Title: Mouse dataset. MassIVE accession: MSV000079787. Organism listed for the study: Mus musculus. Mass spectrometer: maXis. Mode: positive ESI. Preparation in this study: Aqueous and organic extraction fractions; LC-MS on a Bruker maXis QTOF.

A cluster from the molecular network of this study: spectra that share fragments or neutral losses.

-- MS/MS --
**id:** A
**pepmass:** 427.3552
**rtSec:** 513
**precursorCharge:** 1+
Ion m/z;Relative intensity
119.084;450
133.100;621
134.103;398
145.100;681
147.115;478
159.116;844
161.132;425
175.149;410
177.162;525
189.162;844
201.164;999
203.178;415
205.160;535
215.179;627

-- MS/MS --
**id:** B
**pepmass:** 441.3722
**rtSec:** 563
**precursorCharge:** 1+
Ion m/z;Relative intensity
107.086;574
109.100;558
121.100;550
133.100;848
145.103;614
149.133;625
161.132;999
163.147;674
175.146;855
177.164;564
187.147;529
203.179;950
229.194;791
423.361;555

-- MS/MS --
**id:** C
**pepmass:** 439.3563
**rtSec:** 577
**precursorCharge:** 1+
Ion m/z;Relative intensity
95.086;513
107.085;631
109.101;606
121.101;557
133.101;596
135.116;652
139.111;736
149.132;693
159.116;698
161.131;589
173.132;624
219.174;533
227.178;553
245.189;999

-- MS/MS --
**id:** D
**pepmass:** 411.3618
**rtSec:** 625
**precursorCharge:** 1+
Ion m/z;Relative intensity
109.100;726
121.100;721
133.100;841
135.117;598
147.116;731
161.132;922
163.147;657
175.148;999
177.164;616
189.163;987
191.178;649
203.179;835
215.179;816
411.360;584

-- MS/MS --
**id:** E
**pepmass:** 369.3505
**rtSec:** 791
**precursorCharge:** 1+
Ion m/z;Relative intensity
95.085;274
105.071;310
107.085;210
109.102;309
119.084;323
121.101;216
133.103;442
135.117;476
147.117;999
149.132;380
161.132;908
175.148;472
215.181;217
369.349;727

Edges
B - D: 30.010 (+CH2O)
B - C: 2.016 (+H2)
B - A: 14.017 (+CH2)
D - E: 42.011 (+C2H2O)

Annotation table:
B: Peaks explained: 229.194 C17H25+, 203.179 C15H23+, 175.146 C13H19+, 163.147 C12H19+, 161.132 C12H17+, 133.100 C10H13+. Level 2: Soyaspongenol C | C30H48O2 | [M+H]+ | CC1(C)C=CC2(C)CCC3(C)C(=CCC4C5(C)CCC(O)C(C)(CO)C5CCC43C)C2C1
D: Assigned ions: 189.163 C14H21+, 175.148 C13H19+. Composition C29H47O+; not identified further.
C: Composition C30H47O2+; not identified further. Likely class: Prenol lipids.
A: Composition C29H47O2+; not identified further.
E: Fragment formulas: 161.132 C12H17+, 147.117 C11H15+. Composition C27H45+; not identified further.
